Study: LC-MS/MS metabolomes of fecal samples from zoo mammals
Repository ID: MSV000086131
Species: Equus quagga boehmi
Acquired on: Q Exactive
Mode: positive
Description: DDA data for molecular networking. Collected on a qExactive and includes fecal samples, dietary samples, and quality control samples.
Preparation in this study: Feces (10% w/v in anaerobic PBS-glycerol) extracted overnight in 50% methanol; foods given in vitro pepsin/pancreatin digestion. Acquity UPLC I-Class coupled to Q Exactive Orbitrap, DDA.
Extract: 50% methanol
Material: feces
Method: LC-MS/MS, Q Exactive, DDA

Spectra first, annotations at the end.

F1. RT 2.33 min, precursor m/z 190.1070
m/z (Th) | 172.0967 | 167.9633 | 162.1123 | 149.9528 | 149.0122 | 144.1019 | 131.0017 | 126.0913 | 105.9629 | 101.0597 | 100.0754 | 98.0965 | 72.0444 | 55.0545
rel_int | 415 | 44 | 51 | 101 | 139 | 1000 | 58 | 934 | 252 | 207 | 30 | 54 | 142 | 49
ion | C8H14NO3+ | - | C7H16NO3+ | - | - | C7H14NO2+ | - | C7H12NO+ | - | C5H9O2+ | - | C6H12N+ | C3H6NO+ | C4H7+
F2. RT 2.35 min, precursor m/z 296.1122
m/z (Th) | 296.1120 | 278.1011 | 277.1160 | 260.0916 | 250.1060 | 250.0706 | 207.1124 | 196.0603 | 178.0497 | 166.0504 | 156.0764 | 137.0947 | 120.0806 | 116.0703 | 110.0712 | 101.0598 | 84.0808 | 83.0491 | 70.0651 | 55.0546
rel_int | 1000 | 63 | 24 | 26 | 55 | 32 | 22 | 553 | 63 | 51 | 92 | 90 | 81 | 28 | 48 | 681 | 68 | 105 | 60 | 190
ion | precursor | - | - | - | - | C12H12NO5+ | - | C9H10NO4+ | C9H8NO3+ | C8H8NO3+ | - | - | C8H10N+ | C5H10NO2+ | - | C5H9O2+ | C5H10N+ | C5H7O+ | C4H8N+ | C4H7+
F3. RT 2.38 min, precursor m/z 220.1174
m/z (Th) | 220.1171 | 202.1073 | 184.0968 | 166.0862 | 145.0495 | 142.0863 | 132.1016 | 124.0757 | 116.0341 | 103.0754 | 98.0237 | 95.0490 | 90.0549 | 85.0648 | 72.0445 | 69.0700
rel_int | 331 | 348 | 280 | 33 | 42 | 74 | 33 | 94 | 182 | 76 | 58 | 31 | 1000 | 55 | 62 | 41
ion | precursor | C9H16NO4+ | C9H14NO3+ | C9H12NO2+ | - | C7H12NO2+ | - | C7H10NO+ | C4H6NO3+ (piece *C(=O)NCCC(=O)O) | C5H11O2+ (piece *C(O)C(C)(C)CO) | C4H4NO2+ | C6H7O+ | C3H8NO2+ | C5H9O+ | C3H6NO+ | C5H9+
F4. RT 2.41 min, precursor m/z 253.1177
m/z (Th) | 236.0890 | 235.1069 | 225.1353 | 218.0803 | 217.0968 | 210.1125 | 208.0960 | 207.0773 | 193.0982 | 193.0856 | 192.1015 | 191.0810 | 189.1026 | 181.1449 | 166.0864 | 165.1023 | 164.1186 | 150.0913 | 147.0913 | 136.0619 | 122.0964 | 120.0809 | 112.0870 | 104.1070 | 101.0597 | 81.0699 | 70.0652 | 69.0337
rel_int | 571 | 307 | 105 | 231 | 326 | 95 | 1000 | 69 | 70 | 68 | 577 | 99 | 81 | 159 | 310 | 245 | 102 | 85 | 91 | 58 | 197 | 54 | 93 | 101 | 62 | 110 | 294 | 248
ion | - | C12H15N2O3+ | - | C12H12NO3+ | C12H13N2O2+ | C11H16NO3+ | C11H14NO3+ | C10H11N2O3+ | - | C11H13O3+ | C11H14NO2+ | C10H11N2O2+ | C11H13N2O+ | - | C9H12NO2+ | C9H13N2O+ | C11H16O+• | C9H12NO+ | C9H11N2+ | - | C8H12N+ | C8H10N+ | - | - | C5H9O2+ | C6H9+ | C4H8N+ | C4H5O+
F5. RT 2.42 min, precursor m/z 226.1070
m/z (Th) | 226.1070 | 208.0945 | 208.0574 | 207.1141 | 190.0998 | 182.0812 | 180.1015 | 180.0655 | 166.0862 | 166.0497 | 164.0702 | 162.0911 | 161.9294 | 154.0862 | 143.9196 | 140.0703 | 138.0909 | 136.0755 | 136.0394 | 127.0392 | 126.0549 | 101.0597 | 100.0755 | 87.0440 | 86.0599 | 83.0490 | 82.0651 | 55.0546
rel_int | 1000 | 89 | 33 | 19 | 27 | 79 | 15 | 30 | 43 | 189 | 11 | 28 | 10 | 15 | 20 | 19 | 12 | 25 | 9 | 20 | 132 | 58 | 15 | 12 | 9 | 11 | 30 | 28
ion | precursor | - | - | - | - | C9H12NO3+ | C10H14NO2+ | C9H10NO3+ | C9H12NO2+ | C8H8NO3+ | C9H10NO2+ | C10H12NO+ | - | C8H12NO2+ | - | C7H10NO2+ | C8H12NO+ | C8H10NO+ | C7H6NO2+ | C6H7O3+ | C6H8NO2+ | C5H9O2+ | C5H10NO+ | C4H7O2+ | C4H8NO+ | C5H7O+ | C5H8N+ | C4H7+
F6. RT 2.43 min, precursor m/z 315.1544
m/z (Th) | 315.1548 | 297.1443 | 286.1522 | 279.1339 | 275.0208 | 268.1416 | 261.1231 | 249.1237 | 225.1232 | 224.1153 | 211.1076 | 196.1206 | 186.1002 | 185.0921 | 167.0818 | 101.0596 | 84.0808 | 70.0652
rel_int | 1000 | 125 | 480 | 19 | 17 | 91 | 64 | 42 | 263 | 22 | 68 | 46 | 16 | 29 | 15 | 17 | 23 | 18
ion | precursor | C14H21N2O5+ | C13H22N2O5+• | - | - | C13H20N2O4+• | C14H17N2O3+ | C13H17N2O3+ | C11H17N2O3+ | - | C10H15N2O3+ | - | - | C8H13N2O3+ | - | - | C5H10N+ | -
F7. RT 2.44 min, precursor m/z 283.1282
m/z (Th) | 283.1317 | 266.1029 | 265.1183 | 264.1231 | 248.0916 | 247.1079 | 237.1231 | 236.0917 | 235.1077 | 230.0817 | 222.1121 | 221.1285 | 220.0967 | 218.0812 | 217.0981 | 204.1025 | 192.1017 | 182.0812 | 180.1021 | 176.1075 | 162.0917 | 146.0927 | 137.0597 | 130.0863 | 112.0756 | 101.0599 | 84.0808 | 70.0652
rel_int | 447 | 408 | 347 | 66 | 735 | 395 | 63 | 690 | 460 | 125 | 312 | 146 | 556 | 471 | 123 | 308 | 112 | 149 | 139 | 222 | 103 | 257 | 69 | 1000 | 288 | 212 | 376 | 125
ion | precursor | C13H16NO5+ | C13H17N2O4+ | - | C13H14NO4+ | C13H15N2O3+ | C12H17N2O3+ | C12H14NO4+ | C12H15N2O3+ | C13H12NO3+ | C12H16NO3+ | C12H17N2O2+ | C12H14NO3+ | C12H12NO3+ | - | C12H14NO2+ | C11H14NO2+ | C9H12NO3+ | C10H14NO2+ | C11H14NO+ | C10H12NO+ | - | C8H9O2+ | C6H12NO2+ | C6H10NO+ | C5H9O2+ | C5H10N+ | C4H8N+
F8. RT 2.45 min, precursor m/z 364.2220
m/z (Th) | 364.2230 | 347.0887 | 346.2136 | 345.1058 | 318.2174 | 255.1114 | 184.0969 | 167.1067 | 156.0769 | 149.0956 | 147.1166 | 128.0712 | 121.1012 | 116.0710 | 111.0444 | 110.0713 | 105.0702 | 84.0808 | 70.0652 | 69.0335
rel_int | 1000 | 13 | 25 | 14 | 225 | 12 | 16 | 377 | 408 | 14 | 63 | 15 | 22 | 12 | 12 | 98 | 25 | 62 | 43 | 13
ion | precursor | - | C19H28N3O3+ | - | C18H28N3O2+ | - | - | C10H15O2+ | C6H10N3O2+ | - | C11H15+ | - | C9H13+ | - | - | C5H8N3+ | C8H9+ | C5H10N+ | C4H8N+ | -
F9. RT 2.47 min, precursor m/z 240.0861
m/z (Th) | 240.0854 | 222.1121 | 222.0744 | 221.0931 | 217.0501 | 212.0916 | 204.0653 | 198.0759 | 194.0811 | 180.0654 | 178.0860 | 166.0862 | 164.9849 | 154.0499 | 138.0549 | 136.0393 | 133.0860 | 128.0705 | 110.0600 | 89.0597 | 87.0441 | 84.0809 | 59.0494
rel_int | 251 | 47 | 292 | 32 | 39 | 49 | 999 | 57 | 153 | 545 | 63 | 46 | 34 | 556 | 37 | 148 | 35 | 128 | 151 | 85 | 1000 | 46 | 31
ion | precursor | - | - | - | - | C10H14NO4+ | C11H10NO3+ | C9H12NO4+ | C10H12NO3+ | C9H10NO3+ | C10H12NO2+ | C9H12NO2+ | - | C7H8NO3+ | - | C7H6NO2+ | - | C6H10NO2+ | C6H8NO+ | C4H9O2+ | C4H7O2+ | C5H10N+ | -
F10. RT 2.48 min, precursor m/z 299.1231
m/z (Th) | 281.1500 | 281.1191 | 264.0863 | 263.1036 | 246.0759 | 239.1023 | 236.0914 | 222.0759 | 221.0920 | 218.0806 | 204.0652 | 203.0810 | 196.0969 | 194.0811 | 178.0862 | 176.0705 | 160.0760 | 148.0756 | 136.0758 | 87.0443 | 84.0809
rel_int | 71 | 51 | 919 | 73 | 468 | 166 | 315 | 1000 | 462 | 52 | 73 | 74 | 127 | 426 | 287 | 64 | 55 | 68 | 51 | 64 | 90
ion | - | - | C13H14NO5+ | C13H15N2O4+ | C13H12NO4+ | C11H15N2O4+ | C12H14NO4+ | C11H12NO4+ | C11H13N2O3+ | C12H12NO3+ | C11H10NO3+ | C11H11N2O2+ | C10H14NO3+ | C10H12NO3+ | C10H12NO2+ | C10H10NO2+ | C10H10NO+ | C9H10NO+ | C8H10NO+ | C4H7O2+ | C5H10N+
F11. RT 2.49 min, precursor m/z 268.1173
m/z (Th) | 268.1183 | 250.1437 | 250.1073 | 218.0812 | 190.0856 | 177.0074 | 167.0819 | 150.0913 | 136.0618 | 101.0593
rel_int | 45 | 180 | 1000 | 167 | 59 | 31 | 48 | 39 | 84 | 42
ion | precursor | - | C13H16NO4+ | C12H12NO3+ | C11H12NO2+ | - | - | - | - | C5H9O2+
F12. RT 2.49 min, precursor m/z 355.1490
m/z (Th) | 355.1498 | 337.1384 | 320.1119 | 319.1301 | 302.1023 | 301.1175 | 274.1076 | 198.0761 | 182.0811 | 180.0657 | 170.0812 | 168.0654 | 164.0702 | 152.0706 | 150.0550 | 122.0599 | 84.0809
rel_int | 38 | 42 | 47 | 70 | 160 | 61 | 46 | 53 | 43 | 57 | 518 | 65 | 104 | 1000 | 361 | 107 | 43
ion | precursor | C16H21N2O6+ | C16H18NO6+ | C16H19N2O5+ | C16H16NO5+ | C16H17N2O4+ | C15H16NO4+ | C9H12NO4+ | C9H12NO3+ | C9H10NO3+ | C8H12NO3+ | C8H10NO3+ | C9H10NO2+ | C8H10NO2+ | C8H8NO2+ | C7H8NO+ | C5H10N+
F13. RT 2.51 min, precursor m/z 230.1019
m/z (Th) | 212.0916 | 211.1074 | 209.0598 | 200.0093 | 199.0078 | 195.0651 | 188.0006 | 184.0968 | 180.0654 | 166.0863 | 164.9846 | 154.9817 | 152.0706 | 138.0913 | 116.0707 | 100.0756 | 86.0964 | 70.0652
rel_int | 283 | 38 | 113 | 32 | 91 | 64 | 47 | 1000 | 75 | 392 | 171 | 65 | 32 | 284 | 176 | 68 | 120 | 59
ion | C10H14NO4+ | - | - | - | - | C10H11O4+ | - | C9H14NO3+ | C9H10NO3+ | C9H12NO2+ | - | - | - | C8H12NO+ | C5H10NO2+ | C5H10NO+ | C5H12N+ | C4H8N+
F14. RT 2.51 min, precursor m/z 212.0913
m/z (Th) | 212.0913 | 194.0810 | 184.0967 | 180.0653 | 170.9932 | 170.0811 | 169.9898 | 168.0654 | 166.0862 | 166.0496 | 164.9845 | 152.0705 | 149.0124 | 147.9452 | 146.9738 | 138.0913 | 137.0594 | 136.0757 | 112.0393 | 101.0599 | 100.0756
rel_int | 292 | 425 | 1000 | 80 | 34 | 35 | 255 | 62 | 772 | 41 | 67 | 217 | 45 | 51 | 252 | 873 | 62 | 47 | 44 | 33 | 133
ion | precursor | C10H12NO3+ | C9H14NO3+ | C9H10NO3+ | - | - | - | C8H10NO3+ | C9H12NO2+ | C8H8NO3+ | - | C8H10NO2+ | - | - | - | C8H12NO+ | C8H9O2+ | C8H10NO+ | C5H6NO2+ | - | C5H10NO+
F15. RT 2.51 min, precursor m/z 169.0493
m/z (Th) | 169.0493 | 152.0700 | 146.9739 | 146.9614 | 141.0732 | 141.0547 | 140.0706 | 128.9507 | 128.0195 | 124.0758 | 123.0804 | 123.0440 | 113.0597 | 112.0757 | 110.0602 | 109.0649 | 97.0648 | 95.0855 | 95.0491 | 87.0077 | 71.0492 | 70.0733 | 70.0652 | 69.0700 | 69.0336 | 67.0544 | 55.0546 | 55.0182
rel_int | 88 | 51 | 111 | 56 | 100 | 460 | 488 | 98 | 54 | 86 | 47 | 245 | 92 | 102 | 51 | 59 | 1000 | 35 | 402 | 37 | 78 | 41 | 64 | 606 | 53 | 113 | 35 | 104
ion | precursor | - | - | - | - | C7H9O3+ | - | - | - | - | - | C7H7O2+ | C6H9O2+ | - | - | - | C6H9O+ | - | C6H7O+ | - | C4H7O+ | - | - | C5H9+ | C4H5O+ | C5H7+ | - | C3H3O+
F16. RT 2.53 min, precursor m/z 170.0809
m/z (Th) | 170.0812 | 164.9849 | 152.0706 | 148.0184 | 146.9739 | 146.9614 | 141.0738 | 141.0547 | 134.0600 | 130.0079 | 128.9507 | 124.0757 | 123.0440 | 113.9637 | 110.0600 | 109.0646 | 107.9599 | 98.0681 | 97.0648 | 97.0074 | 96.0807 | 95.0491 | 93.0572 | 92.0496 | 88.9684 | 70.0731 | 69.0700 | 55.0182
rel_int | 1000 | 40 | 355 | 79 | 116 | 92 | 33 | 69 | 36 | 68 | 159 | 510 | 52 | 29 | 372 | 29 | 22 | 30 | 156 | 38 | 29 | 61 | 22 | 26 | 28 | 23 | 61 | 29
ion | precursor | - | C8H10NO2+ | - | - | - | - | C7H9O3+ | C8H8NO+ | - | - | C7H10NO+ | C7H7O2+ | - | C6H8NO+ | C7H9O+ | - | - | C6H9O+ | - | C6H10N+ | C6H7O+ | - | C6H6N+ | - | - | C5H9+ | C3H3O+
F17. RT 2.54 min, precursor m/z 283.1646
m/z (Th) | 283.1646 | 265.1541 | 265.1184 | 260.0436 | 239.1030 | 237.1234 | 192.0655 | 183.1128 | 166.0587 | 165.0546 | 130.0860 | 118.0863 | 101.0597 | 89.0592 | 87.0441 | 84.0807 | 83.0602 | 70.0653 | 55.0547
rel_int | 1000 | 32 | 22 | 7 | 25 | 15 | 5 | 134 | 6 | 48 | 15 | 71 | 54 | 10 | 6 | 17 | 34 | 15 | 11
ion | precursor | C14H21N2O3+ | - | - | C11H15N2O4+ | C12H17N2O3+ | - | C9H15N2O2+ | - | C9H9O3+ | C6H12NO2+ | C5H12NO2+ | C5H9O2+ | - | C4H7O2+ | C5H10N+ | C4H7N2+ | C4H8N+ | C4H7+
F18. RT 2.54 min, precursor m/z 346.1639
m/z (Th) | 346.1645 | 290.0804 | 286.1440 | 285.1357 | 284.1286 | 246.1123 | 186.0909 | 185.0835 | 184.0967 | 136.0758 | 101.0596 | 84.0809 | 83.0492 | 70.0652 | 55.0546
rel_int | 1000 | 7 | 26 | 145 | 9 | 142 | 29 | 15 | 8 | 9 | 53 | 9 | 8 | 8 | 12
ion | precursor | - | C17H20NO3+ | C17H19NO3+• | C17H18NO3+ | C14H16NO3+ | C12H12NO+ | C12H11NO+• | C9H14NO3+ | C8H10NO+ | C5H9O2+ | C5H10N+ | C5H7O+ | C4H8N+ | C4H7+
F19. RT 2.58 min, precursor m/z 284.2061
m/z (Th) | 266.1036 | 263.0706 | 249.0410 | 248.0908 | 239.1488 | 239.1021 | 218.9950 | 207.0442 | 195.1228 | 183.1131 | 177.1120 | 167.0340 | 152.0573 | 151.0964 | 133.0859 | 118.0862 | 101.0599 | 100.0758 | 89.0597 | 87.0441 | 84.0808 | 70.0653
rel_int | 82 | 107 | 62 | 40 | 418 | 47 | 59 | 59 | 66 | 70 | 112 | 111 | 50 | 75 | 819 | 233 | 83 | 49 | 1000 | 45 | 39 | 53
ion | - | - | - | - | C10H23O6+ | - | - | - | C8H19O5+ | - | - | - | - | C6H15O4+ | C6H13O3+ | - | C5H9O2+ | - | C4H9O2+ | C4H7O2+ | - | -
F20. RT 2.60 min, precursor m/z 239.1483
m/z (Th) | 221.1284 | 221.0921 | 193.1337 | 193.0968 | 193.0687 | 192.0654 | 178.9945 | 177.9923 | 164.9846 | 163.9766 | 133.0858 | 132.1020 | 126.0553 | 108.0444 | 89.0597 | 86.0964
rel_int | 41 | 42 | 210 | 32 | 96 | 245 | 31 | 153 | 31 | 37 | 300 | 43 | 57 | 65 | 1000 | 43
ion | - | - | - | - | - | - | - | - | - | - | C6H13O3+ | - | - | - | C4H9O2+ | -

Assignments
F1 (190.1070): Composition C8H16NO4+; not identified further. Class: Carboxylic acids and derivatives.
F2 (296.1122): Ion C14H18NO6+, likely [M+H]+ of C14H17NO6; structure open.
F3 (220.1174): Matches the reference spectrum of pantothenic acid. Formula C9H17NO5, ion [M+H]+, structure CC(C)(CO)C(O)C(=O)NCCC(=O)O. Belongs to Organooxygen compounds.
F4 (253.1177): Composition C12H17N2O4+; not identified further.
F5 (226.1070): Composition C11H16NO4+; not identified further.
F6 (315.1544): Ion C14H23N2O6+, likely [M+H]+ of C14H22N2O6; structure open.
F7 (283.1282): Composition C13H19N2O5+; not identified further.
F8 (364.2220): Ion C19H30N3O4+, likely [M+H]+ of C19H29N3O4; structure open.
F9 (240.0861): Ion C11H14NO5+, likely [M+H]+ of C11H13NO5; structure open.
F10 (299.1231): Composition C13H19N2O6+; not identified further.
F11 (268.1173): Best ion formula, uncertain: C13H18NO5+.
F12 (355.1490): Ion C16H23N2O7+, likely [M+H]+ of C16H22N2O7; structure open.
F13 (230.1019): Ion C10H16NO5+, likely [M+H]+ of C10H15NO5; structure open. Class: Carboxylic acids and derivatives.
F14 (212.0913): Composition C10H14NO4+; not identified further.
F15 (169.0493): Composition C8H9O4+; not identified further.
Possible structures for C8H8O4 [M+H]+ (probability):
  Norcantharidin, O=C1OC(=O)C2C3CCC(O3)C12, p=0.11
  none of these, p=0.89
F16 (170.0809): Composition C8H12NO3+; not identified further.
F17 (283.1646): Best ion formula, uncertain: C14H23N2O4+. Another ion of the same compound would help confirm this.
F18 (346.1639): Level 4: C19H24NO5+.
F19 (284.2061): Composition C12H30NO6+; not identified further. Class: Organooxygen compounds.
F20 (239.1483): Ion C10H23O6+, likely [M+H]+ of C10H22O6; structure open.
Possible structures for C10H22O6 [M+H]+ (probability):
  pentaethylene glycol, OCCOCCOCCOCCOCCO, p=0.43
  none of these, p=0.57
